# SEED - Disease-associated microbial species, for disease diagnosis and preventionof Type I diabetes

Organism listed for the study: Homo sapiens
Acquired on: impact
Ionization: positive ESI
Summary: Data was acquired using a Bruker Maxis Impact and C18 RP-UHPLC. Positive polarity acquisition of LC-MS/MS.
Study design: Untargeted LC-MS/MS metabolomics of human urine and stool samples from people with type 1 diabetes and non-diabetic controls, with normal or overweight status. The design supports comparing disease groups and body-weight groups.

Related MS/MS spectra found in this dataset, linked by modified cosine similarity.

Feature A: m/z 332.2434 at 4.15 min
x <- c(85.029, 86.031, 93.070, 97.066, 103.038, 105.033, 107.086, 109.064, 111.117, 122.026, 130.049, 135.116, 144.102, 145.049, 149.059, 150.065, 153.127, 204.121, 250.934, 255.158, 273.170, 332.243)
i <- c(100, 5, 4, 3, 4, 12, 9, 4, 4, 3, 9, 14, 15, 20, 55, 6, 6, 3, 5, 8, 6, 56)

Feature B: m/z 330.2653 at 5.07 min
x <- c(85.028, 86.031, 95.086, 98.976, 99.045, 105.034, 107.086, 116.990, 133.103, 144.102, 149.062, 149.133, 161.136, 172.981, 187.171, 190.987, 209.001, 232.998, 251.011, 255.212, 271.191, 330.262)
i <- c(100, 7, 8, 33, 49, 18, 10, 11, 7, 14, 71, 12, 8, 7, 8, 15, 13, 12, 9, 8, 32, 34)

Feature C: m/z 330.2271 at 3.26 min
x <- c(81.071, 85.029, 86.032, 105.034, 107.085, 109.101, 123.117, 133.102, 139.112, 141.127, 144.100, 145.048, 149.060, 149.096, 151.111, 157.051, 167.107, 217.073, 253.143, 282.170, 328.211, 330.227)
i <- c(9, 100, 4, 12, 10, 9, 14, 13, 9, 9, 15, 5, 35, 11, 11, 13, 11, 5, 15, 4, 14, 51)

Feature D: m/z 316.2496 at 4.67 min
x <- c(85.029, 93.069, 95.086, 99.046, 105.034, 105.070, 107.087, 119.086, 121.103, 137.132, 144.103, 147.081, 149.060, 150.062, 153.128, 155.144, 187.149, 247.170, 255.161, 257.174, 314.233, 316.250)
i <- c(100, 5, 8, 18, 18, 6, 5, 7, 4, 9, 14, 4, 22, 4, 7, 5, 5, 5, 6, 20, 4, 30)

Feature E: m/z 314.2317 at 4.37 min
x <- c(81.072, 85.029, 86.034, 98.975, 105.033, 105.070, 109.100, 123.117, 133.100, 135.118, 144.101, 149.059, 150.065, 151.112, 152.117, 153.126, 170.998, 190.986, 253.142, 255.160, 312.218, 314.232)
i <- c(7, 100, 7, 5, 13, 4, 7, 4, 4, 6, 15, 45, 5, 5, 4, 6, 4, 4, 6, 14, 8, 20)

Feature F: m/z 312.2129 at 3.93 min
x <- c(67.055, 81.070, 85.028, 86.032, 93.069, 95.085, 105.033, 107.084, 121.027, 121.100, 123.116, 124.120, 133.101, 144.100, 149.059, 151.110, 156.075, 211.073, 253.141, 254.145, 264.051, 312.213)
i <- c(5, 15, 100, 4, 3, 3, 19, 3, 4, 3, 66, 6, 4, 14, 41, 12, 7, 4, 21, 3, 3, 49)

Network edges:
B vs D: delta m/z 14.016, +CH2
D vs E: delta m/z 2.018, +H2
E vs F: delta m/z 2.019, +H2
C vs E: delta m/z 15.995, +O
A vs E: delta m/z 18.012, +H2O

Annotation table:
B: Fragments are those of a acylcarnitine. Mass fits CAR 11:0, C18H35NO4, as [M+H]+. The spectrum gives chain length, not branching or attachment site.
D: Lipid: CAR 10:0 (C17H33NO4, [M+H]+). The spectrum gives chain length, not branching or attachment site.
E: CAR 10:1, C17H31NO4, [M+H]+; acylcarnitine by its class-specific fragments. Double-bond position and branching are not determined.
F: The ion is C17H30NO4+.
C: The ion is C17H32NO5+. Likely class: Fatty Acyls.
A: CAR 10:0;O, C17H33NO5, [M+H]+; acylcarnitine by its class-specific fragments. The places of the oxygens and of any double bond are not determined.
